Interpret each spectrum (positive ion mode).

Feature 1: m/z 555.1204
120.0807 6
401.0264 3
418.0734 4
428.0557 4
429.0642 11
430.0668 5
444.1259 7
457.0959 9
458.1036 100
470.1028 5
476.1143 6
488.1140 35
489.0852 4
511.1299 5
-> No confident match or formula. RT = 2.9 min

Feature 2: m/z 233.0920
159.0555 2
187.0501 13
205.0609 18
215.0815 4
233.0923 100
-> Best structure, with high confidence: nalidixic acid, CCn1cc(C(=O)O)c(=O)c2ccc(C)nc21 (C12H12N2O3, [M+H]+). Confidence 0.93. RT = 3.0 min.
Peak assignments: m/z 233.0923 precursor; m/z 215.0815 C12H11N2O2+ loss of H2O; m/z 205.0609 C10H9N2O3+ loss of C2H4; m/z 187.0501 C10H7N2O2+ loss of C2H6O; m/z 159.0555 C9H7N2O+ loss of C3H6O2
Possible structures for C12H12N2O3 [M+H]+ (probability): nalidixic acid, CCn1cc(C(=O)O)c(=O)c2ccc(C)nc21 93%; other 7%

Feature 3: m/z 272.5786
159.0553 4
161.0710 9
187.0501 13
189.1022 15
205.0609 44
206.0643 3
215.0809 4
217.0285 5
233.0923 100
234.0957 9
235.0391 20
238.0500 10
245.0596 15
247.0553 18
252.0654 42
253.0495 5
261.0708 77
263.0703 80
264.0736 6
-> No confident match or formula. RT = 3.0 min

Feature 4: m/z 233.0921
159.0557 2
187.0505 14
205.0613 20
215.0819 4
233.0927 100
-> Best structure, with high confidence: nalidixic acid, CCn1cc(C(=O)O)c(=O)c2ccc(C)nc21 (C12H12N2O3, [M+H]+). Confidence 0.93. RT = 3.0 min.
Peak assignments: m/z 233.0927 precursor; m/z 215.0819 C12H11N2O2+ loss of H2O; m/z 205.0613 C10H9N2O3+ loss of C2H4; m/z 187.0505 C10H7N2O2+ loss of C2H6O; m/z 159.0557 C9H7N2O+ loss of C3H6O2
Possible structures for C12H12N2O3 [M+H]+ (probability): nalidixic acid, CCn1cc(C(=O)O)c(=O)c2ccc(C)nc21 93%; other 7%

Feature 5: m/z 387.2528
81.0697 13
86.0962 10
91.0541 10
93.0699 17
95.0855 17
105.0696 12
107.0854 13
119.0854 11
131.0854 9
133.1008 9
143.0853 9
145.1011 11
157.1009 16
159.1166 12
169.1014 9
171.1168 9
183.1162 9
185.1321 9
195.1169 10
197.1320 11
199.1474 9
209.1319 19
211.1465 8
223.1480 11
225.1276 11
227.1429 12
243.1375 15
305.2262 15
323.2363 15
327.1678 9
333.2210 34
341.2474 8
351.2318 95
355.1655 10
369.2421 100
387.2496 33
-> Level 4: C24H35O4+. RT = 3.1 min.
Peak assignments: m/z 387.2496 precursor; m/z 369.2421 C24H33O3+ loss of H2O; m/z 351.2318 C24H31O2+ loss of 2 H2O; m/z 341.2474 C23H33O2+ loss of CH2O2; m/z 333.2210 C24H29O+ loss of 3 H2O; m/z 323.2363 C23H31O+ loss of CH2O2 + H2O; m/z 305.2262 C23H29+ loss of CH6O4; m/z 243.1375 C16H19O2+ loss of C8H16O2; m/z 227.1429 C16H19O+ loss of C8H16O3; m/z 225.1276 C16H17O+ loss of C8H18O3; m/z 223.1480 C17H19+ loss of C7H16O4; m/z 209.1319 C16H17+ loss of C8H18O4; m/z 199.1474 C15H19+ loss of C9H16O4; m/z 197.1320 C15H17+ loss of C9H18O4; m/z 195.1169 C15H15+ loss of C9H20O4; m/z 185.1321 C14H17+; m/z 183.1162 C14H15+; m/z 171.1168 C13H15+; m/z 169.1014 C13H13+; m/z 159.1166 C12H15+; m/z 157.1009 C12H13+; m/z 145.1011 C11H13+; m/z 143.0853 C11H11+; m/z 133.1008 C10H13+; m/z 131.0854 C10H11+; m/z 119.0854 C9H11+; m/z 107.0854 C8H11+; m/z 105.0696 C8H9+; m/z 95.0855 C7H11+; m/z 93.0699 C7H9+; m/z 91.0541 C7H7+; m/z 81.0697 C6H9+

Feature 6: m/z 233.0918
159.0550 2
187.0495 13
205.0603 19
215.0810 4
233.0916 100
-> Best structure, with high confidence: nalidixic acid, CCn1cc(C(=O)O)c(=O)c2ccc(C)nc21 (C12H12N2O3, [M+H]+). Likely class: Diazanaphthalenes. Confidence 0.93. RT = 3.1 min.
Peak assignments: m/z 233.0916 precursor; m/z 215.0810 C12H11N2O2+ loss of H2O; m/z 205.0603 C10H9N2O3+ loss of C2H4; m/z 187.0495 C10H7N2O2+ loss of C2H6O; m/z 159.0550 C9H7N2O+ loss of C3H6O2
Possible structures for C12H12N2O3 [M+H]+ (probability): nalidixic acid, CCn1cc(C(=O)O)c(=O)c2ccc(C)nc21 93%; other 7%

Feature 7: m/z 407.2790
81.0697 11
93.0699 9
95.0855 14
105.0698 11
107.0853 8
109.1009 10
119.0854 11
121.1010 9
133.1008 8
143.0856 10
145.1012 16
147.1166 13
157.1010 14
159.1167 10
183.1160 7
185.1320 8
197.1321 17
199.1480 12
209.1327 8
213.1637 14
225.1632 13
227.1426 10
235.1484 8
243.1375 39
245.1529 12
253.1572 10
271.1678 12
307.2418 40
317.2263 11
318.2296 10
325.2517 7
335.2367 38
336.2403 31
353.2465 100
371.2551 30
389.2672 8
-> [M+H]+, C24H38O5, CC(CCC(=O)O)C1CCC2C3C(O)CC4CC(O)CCC4(C)C3CC(=O)C12C, 3-alpha-7-beta-12-keto [level 2]. RT = 3.2 min.
Peak assignments: m/z 389.2672 C24H37O4+ loss of H2O; m/z 353.2465 C24H33O2+ loss of 3 H2O; m/z 335.2367 C24H31O+ loss of H8O4; m/z 325.2517 C23H33O+ loss of CH6O4; m/z 317.2263 C24H29+ loss of H10O5; m/z 307.2418 C23H31+ loss of CH8O5; m/z 245.1529 C16H21O2+ loss of C8H18O3; m/z 213.1637 C16H21+ loss of C8H18O5; m/z 209.1327 C16H17+ loss of C8H22O5; m/z 199.1480 C15H19+; m/z 197.1321 C15H17+; m/z 185.1320 C14H17+; m/z 183.1160 C14H15+; m/z 159.1167 C12H15+; m/z 157.1010 C12H13+; m/z 147.1166 C11H15+; m/z 145.1012 C11H13+; m/z 143.0856 C11H11+; m/z 133.1008 C10H13+; m/z 121.1010 C9H13+; m/z 119.0854 C9H11+; m/z 109.1009 C8H13+; m/z 107.0853 C8H11+; m/z 105.0698 C8H9+; m/z 95.0855 C7H11+; m/z 93.0699 C7H9+; m/z 81.0697 C6H9+

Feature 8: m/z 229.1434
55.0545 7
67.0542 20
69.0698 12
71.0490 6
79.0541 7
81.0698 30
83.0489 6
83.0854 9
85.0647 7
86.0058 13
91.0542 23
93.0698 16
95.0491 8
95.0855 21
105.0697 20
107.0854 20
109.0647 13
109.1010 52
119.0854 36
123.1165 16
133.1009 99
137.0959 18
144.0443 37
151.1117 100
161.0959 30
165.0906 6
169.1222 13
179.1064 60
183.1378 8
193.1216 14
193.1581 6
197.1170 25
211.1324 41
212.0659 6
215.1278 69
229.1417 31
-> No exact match. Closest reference: 10-Methoxy-10-oxodecanoic acid, COC(=O)CCCCCCCCC(=O)O ([M+H]+ 217.1434), shifted by +12.0000 (+C). That gives C12H20O4 ([M+H]+). Treat the relationship as a lead only. RT = 3.2 min.
Peak assignments: m/z 229.1417 precursor; m/z 215.1278 C11H19O4+ loss of CH2; m/z 197.1170 C11H17O3+ loss of CH4O; m/z 183.1378 C11H19O2+ loss of CH2O2; m/z 179.1064 C11H15O2+ loss of CH6O2; m/z 161.0959 C11H13O+ loss of CH8O3; m/z 151.1117 C10H15O+ loss of C2H6O3; m/z 133.1009 C10H13+ loss of C2H8O4; m/z 123.1165 C9H15+ loss of C3H6O4; m/z 119.0854 C9H11+ loss of C3H10O4; m/z 109.1010 C8H13+ loss of C4H8O4; m/z 109.0647 C7H9O+ loss of C5H12O3; m/z 107.0854 C8H11+ loss of C4H10O4; m/z 105.0697 C8H9+ loss of C4H12O4; m/z 95.0855 C7H11+ loss of C5H10O4; m/z 95.0491 C6H7O+ loss of C6H14O3; m/z 93.0698 C7H9+ loss of C5H12O4; m/z 91.0542 C7H7+ loss of C5H14O4; m/z 85.0647 C5H9O+ loss of C7H12O3; m/z 83.0854 C6H11+ loss of C6H10O4; m/z 83.0489 C5H7O+ loss of C7H14O3; m/z 81.0698 C6H9+ loss of C6H12O4; m/z 79.0541 C6H7+ loss of C6H14O4; m/z 71.0490 C4H7O+ loss of C8H14O3; m/z 69.0698 C5H9+ loss of C7H12O4; m/z 67.0542 C5H7+ loss of C7H14O4; m/z 55.0545 C4H7+ loss of C8H14O4

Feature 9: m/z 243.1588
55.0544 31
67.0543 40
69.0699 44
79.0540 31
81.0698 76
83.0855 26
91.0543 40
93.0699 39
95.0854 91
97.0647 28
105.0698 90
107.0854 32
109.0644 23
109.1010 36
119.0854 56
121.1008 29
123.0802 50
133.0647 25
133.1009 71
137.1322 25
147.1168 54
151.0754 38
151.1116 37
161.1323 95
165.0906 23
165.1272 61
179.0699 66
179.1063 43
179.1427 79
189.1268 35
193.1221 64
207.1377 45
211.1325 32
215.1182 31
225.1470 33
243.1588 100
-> Ion formula C13H23O4+; adduct and structure open. Confidence 1.00. RT = 3.2 min.
Peak assignments: m/z 243.1588 precursor; m/z 211.1325 C12H19O3+ loss of CH4O; m/z 207.1377 C13H19O2+ loss of 2 H2O; m/z 193.1221 C12H17O2+ loss of CH6O2; m/z 189.1268 C13H17O+ loss of 3 H2O; m/z 179.1427 C12H19O+ loss of CH2O2 + H2O; m/z 179.1063 C11H15O2+ loss of C2H8O2; m/z 165.1272 C11H17O+ loss of C2H6O3; m/z 165.0906 C10H13O2+ loss of C3H10O2; m/z 161.1323 C12H17+ loss of CH6O4; m/z 151.1116 C10H15O+ loss of C3H8O3; m/z 147.1168 C11H15+ loss of C2H8O4; m/z 137.1322 C10H17+ loss of C3H6O4; m/z 133.1009 C10H13+ loss of C3H10O4; m/z 133.0647 C9H9O+ loss of C4H14O3; m/z 123.0802 C8H11O+ loss of C5H12O3; m/z 121.1008 C9H13+ loss of C4H10O4; m/z 119.0854 C9H11+ loss of C4H12O4; m/z 109.1010 C8H13+ loss of C5H10O4; m/z 109.0644 C7H9O+ loss of C6H14O3; m/z 107.0854 C8H11+ loss of C5H12O4; m/z 105.0698 C8H9+ loss of C5H14O4; m/z 97.0647 C6H9O+ loss of C7H14O3; m/z 95.0854 C7H11+ loss of C6H12O4; m/z 93.0699 C7H9+ loss of C6H14O4; m/z 91.0543 C7H7+ loss of C6H16O4; m/z 83.0855 C6H11+ loss of C7H12O4; m/z 81.0698 C6H9+ loss of C7H14O4; m/z 79.0540 C6H7+ loss of C7H16O4; m/z 69.0699 C5H9+ loss of C8H14O4; m/z 67.0543 C5H7+ loss of C8H16O4; m/z 55.0544 C4H7+ loss of C9H16O4

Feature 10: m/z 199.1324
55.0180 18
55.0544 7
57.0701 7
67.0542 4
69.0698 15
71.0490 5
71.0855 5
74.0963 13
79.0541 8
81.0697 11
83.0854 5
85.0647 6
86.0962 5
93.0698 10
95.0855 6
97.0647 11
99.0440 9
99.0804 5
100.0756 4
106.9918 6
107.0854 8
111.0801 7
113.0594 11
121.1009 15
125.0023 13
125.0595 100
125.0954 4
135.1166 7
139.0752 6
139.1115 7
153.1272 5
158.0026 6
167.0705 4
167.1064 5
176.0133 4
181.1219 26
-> Ion formula C11H19O3+; adduct and structure open. Confidence 0.99. RT = 3.2 min.
Peak assignments: m/z 181.1219 C11H17O2+ loss of H2O; m/z 167.1064 C10H15O2+ loss of CH4O; m/z 153.1272 C10H17O+ loss of CH2O2; m/z 139.1115 C9H15O+ loss of C2H4O2; m/z 139.0752 C8H11O2+ loss of C3H8O; m/z 135.1166 C10H15+ loss of CH2O2 + H2O; m/z 125.0595 C7H9O2+ loss of C4H10O; m/z 121.1009 C9H13+ loss of C2H6O3; m/z 113.0594 C6H9O2+ loss of C5H10O; m/z 111.0801 C7H11O+ loss of C4H8O2; m/z 107.0854 C8H11+ loss of C3H8O3; m/z 99.0804 C6H11O+ loss of C5H8O2; m/z 99.0440 C5H7O2+ loss of C6H12O; m/z 97.0647 C6H9O+ loss of C5H10O2; m/z 95.0855 C7H11+ loss of C4H8O3; m/z 93.0698 C7H9+ loss of C4H10O3; m/z 85.0647 C5H9O+ loss of C6H10O2; m/z 83.0854 C6H11+ loss of C5H8O3; m/z 81.0697 C6H9+ loss of C5H10O3; m/z 79.0541 C6H7+ loss of C5H12O3; m/z 71.0855 C5H11+ loss of C6H8O3; m/z 71.0490 C4H7O+ loss of C7H12O2; m/z 69.0698 C5H9+ loss of C6H10O3; m/z 57.0701 C4H9+ loss of C7H10O3; m/z 55.0544 C4H7+ loss of C7H12O3; m/z 55.0180 C3H3O+ loss of C8H16O2

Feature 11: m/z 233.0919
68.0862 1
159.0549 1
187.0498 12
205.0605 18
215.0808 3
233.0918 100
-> Best structure, with high confidence: nalidixic acid, CCn1cc(C(=O)O)c(=O)c2ccc(C)nc21 (C12H12N2O3, [M+H]+). Likely class: Diazanaphthalenes. Confidence 0.93. RT = 3.2 min.
Peak assignments: m/z 233.0918 precursor; m/z 215.0808 C12H11N2O2+ loss of H2O; m/z 205.0605 C10H9N2O3+ loss of C2H4; m/z 187.0498 C10H7N2O2+ loss of C2H6O; m/z 159.0549 C9H7N2O+ loss of C3H6O2
Possible structures for C12H12N2O3 [M+H]+ (probability): nalidixic acid, CCn1cc(C(=O)O)c(=O)c2ccc(C)nc21 93%; other 7%

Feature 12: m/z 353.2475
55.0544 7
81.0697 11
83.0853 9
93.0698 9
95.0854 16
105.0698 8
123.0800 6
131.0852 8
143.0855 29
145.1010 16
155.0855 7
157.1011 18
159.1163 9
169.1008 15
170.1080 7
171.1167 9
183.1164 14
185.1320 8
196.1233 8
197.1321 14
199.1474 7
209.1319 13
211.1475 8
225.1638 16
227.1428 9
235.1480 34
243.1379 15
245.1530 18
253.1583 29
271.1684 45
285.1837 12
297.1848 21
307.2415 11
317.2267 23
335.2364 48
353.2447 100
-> Not annotated. RT = 3.2 min

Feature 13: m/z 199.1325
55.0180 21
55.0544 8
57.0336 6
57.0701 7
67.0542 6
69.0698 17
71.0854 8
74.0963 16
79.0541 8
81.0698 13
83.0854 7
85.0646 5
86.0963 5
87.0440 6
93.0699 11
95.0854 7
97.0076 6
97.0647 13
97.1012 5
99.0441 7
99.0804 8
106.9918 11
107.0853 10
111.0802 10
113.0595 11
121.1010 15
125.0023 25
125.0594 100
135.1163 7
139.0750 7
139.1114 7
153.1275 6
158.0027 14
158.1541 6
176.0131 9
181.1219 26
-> Ion formula C11H19O3+; adduct and structure open. Confidence 0.99. RT = 3.3 min.
Peak assignments: m/z 181.1219 C11H17O2+ loss of H2O; m/z 153.1275 C10H17O+ loss of CH2O2; m/z 139.1114 C9H15O+ loss of C2H4O2; m/z 139.0750 C8H11O2+ loss of C3H8O; m/z 135.1163 C10H15+ loss of CH2O2 + H2O; m/z 125.0594 C7H9O2+ loss of C4H10O; m/z 121.1010 C9H13+ loss of C2H6O3; m/z 113.0595 C6H9O2+ loss of C5H10O; m/z 111.0802 C7H11O+ loss of C4H8O2; m/z 107.0853 C8H11+ loss of C3H8O3; m/z 99.0804 C6H11O+ loss of C5H8O2; m/z 99.0441 C5H7O2+ loss of C6H12O; m/z 97.1012 C7H13+ loss of C4H6O3; m/z 97.0647 C6H9O+ loss of C5H10O2; m/z 95.0854 C7H11+ loss of C4H8O3; m/z 93.0699 C7H9+ loss of C4H10O3; m/z 87.0440 C4H7O2+ loss of C7H12O; m/z 85.0646 C5H9O+ loss of C6H10O2; m/z 83.0854 C6H11+ loss of C5H8O3; m/z 81.0698 C6H9+ loss of C5H10O3; m/z 79.0541 C6H7+ loss of C5H12O3; m/z 71.0854 C5H11+ loss of C6H8O3; m/z 69.0698 C5H9+ loss of C6H10O3; m/z 67.0542 C5H7+ loss of C6H12O3; m/z 57.0701 C4H9+ loss of C7H10O3; m/z 57.0336 C3H5O+ loss of C8H14O2; m/z 55.0544 C4H7+ loss of C7H12O3; m/z 55.0180 C3H3O+ loss of C8H16O2

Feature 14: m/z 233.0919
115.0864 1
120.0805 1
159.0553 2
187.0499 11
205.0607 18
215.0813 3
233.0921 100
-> Best structure, with high confidence: nalidixic acid, CCn1cc(C(=O)O)c(=O)c2ccc(C)nc21 (C12H12N2O3, [M+H]+). Likely class: Diazanaphthalenes. Confidence 0.93. RT = 3.3 min.
Peak assignments: m/z 233.0921 precursor; m/z 215.0813 C12H11N2O2+ loss of H2O; m/z 205.0607 C10H9N2O3+ loss of C2H4; m/z 187.0499 C10H7N2O2+ loss of C2H6O; m/z 159.0553 C9H7N2O+ loss of C3H6O2
Possible structures for C12H12N2O3 [M+H]+ (probability): nalidixic acid, CCn1cc(C(=O)O)c(=O)c2ccc(C)nc21 93%; other 7%

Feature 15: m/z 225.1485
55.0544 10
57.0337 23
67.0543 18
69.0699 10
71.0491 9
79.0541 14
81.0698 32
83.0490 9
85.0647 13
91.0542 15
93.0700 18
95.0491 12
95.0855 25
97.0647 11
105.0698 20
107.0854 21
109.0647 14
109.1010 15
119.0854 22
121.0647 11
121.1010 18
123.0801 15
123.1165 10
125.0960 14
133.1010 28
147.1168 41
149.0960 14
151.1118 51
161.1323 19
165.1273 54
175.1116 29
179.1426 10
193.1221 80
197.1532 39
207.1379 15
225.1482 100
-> Ion formula C13H21O3+; adduct and structure open. Confidence 1.00. RT = 3.3 min.
Peak assignments: m/z 225.1482 precursor; m/z 207.1379 C13H19O2+ loss of H2O; m/z 197.1532 C12H21O2+ loss of CO; m/z 193.1221 C12H17O2+ loss of CH4O; m/z 179.1426 C12H19O+ loss of CH2O2; m/z 175.1116 C12H15O+ loss of CH6O2; m/z 165.1273 C11H17O+ loss of C2H4O2; m/z 161.1323 C12H17+ loss of CH2O2 + H2O; m/z 151.1118 C10H15O+ loss of C3H6O2; m/z 149.0960 C10H13O+ loss of C3H8O2; m/z 147.1168 C11H15+ loss of C2H6O3; m/z 133.1010 C10H13+ loss of C3H8O3; m/z 125.0960 C8H13O+ loss of C5H8O2; m/z 123.1165 C9H15+ loss of C4H6O3; m/z 123.0801 C8H11O+ loss of C5H10O2; m/z 121.1010 C9H13+ loss of C4H8O3; m/z 121.0647 C8H9O+ loss of C5H12O2; m/z 119.0854 C9H11+ loss of C4H10O3; m/z 109.1010 C8H13+ loss of C5H8O3; m/z 109.0647 C7H9O+ loss of C6H12O2; m/z 107.0854 C8H11+ loss of C5H10O3; m/z 105.0698 C8H9+ loss of C5H12O3; m/z 97.0647 C6H9O+ loss of C7H12O2; m/z 95.0855 C7H11+ loss of C6H10O3; m/z 95.0491 C6H7O+ loss of C7H14O2; m/z 93.0700 C7H9+ loss of C6H12O3; m/z 91.0542 C7H7+ loss of C6H14O3; m/z 85.0647 C5H9O+ loss of C8H12O2; m/z 83.0490 C5H7O+ loss of C8H14O2; m/z 81.0698 C6H9+ loss of C7H12O3; m/z 79.0541 C6H7+ loss of C7H14O3; m/z 71.0491 C4H7O+ loss of C9H14O2; m/z 69.0699 C5H9+ loss of C8H12O3; m/z 67.0543 C5H7+ loss of C8H14O3; m/z 57.0337 C3H5O+ loss of C10H16O2; m/z 55.0544 C4H7+ loss of C9H14O3

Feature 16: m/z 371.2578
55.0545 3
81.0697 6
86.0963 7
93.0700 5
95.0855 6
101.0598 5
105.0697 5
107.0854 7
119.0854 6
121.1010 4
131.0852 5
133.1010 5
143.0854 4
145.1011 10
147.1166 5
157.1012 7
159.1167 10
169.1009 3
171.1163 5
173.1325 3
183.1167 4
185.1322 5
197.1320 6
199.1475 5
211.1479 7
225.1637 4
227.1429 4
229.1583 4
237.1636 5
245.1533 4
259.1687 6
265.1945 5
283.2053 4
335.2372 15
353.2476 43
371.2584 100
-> Formula only (level 4): ion C24H35O3+; adduct uncertain. RT = 3.3 min.
Peak assignments: m/z 371.2584 precursor; m/z 353.2476 C24H33O2+ loss of H2O; m/z 335.2372 C24H31O+ loss of 2 H2O; m/z 283.2053 C20H27O+ loss of C4H8O2; m/z 265.1945 C20H25+ loss of C4H10O3; m/z 259.1687 C17H23O2+ loss of C7H12O; m/z 245.1533 C16H21O2+ loss of C8H14O; m/z 237.1636 C18H21+ loss of C6H14O3; m/z 229.1583 C16H21O+ loss of C8H14O2; m/z 227.1429 C16H19O+ loss of C8H16O2; m/z 225.1637 C17H21+ loss of C7H14O3; m/z 211.1479 C16H19+ loss of C8H16O3; m/z 199.1475 C15H19+ loss of C9H16O3; m/z 197.1320 C15H17+ loss of C9H18O3; m/z 185.1322 C14H17+ loss of C10H18O3; m/z 183.1167 C14H15+ loss of C10H20O3; m/z 173.1325 C13H17+ loss of C11H18O3; m/z 171.1163 C13H15+; m/z 169.1009 C13H13+; m/z 159.1167 C12H15+; m/z 157.1012 C12H13+; m/z 147.1166 C11H15+; m/z 145.1011 C11H13+; m/z 143.0854 C11H11+; m/z 133.1010 C10H13+; m/z 131.0852 C10H11+; m/z 121.1010 C9H13+; m/z 119.0854 C9H11+; m/z 107.0854 C8H11+; m/z 105.0697 C8H9+; m/z 101.0598 C5H9O2+; m/z 95.0855 C7H11+; m/z 93.0700 C7H9+; m/z 81.0697 C6H9+; m/z 55.0545 C4H7+

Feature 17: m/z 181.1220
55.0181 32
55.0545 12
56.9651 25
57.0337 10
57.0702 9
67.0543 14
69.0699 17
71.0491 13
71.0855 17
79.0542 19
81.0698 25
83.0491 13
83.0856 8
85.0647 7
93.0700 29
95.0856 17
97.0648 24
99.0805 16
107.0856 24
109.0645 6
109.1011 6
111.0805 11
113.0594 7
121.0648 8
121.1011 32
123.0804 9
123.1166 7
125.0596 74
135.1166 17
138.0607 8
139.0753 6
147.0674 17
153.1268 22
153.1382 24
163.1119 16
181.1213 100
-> Ion formula C11H17O2+; adduct and structure open. Confidence 0.99. May be an in-source fragment of scan 13. RT = 3.4 min.
Peak assignments: m/z 181.1213 precursor; m/z 163.1119 C11H15O+ loss of H2O; m/z 153.1268 C10H17O+ loss of CO; m/z 139.0753 C8H11O2+ loss of C3H6; m/z 135.1166 C10H15+ loss of CH2O2; m/z 125.0596 C7H9O2+ loss of C4H8; m/z 123.1166 C9H15+ loss of C2H2O2; m/z 123.0804 C8H11O+ loss of C3H6O; m/z 121.1011 C9H13+ loss of C2H4O2; m/z 121.0648 C8H9O+ loss of C3H8O; m/z 113.0594 C6H9O2+ loss of C5H8; m/z 111.0805 C7H11O+ loss of C4H6O; m/z 109.1011 C8H13+ loss of C3H4O2; m/z 109.0645 C7H9O+ loss of C4H8O; m/z 107.0856 C8H11+ loss of C3H6O2; m/z 99.0805 C6H11O+ loss of C5H6O; m/z 97.0648 C6H9O+ loss of C5H8O; m/z 95.0856 C7H11+ loss of C4H6O2; m/z 93.0700 C7H9+ loss of C4H8O2; m/z 85.0647 C5H9O+ loss of C6H8O; m/z 83.0856 C6H11+ loss of C5H6O2; m/z 83.0491 C5H7O+ loss of C6H10O; m/z 81.0698 C6H9+ loss of C5H8O2; m/z 79.0542 C6H7+ loss of C5H10O2; m/z 71.0855 C5H11+ loss of C6H6O2; m/z 71.0491 C4H7O+ loss of C7H10O; m/z 69.0699 C5H9+ loss of C6H8O2; m/z 67.0543 C5H7+ loss of C6H10O2; m/z 57.0702 C4H9+ loss of C7H8O2; m/z 57.0337 C3H5O+ loss of C8H12O; m/z 55.0545 C4H7+ loss of C7H10O2; m/z 55.0181 C3H3O+ loss of C8H14O

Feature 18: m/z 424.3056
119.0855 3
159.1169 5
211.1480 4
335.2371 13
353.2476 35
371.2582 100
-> Formula C24H38O5, ion [M+NH4]+. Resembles 3-Dehydrocholic acid (CC(CCC(=O)O)C1CCC2C3C(O)CC4CC(=O)CCC4(C)C3CC(O)C12C) but not peak for peak; possibly an isomer. RT = 3.4 min.
Peak assignments: m/z 371.2582 C24H35O3+ loss of 2 H2O + NH3; m/z 353.2476 C24H33O2+ loss of H9NO3; m/z 335.2371 C24H31O+ loss of H11NO4; m/z 211.1480 C16H19+; m/z 159.1169 C12H15+; m/z 119.0855 C9H11+

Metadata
Source given for the study: community of bacterial strains
Acquired on: Q Exactive Plus
Extract: ethyl acetate
Material: bacterial culture ethyl acetate extract
Medium: marine broth
Setting: sponge inner cup
Method: Q Exactive Plus, C18, positive mode
Data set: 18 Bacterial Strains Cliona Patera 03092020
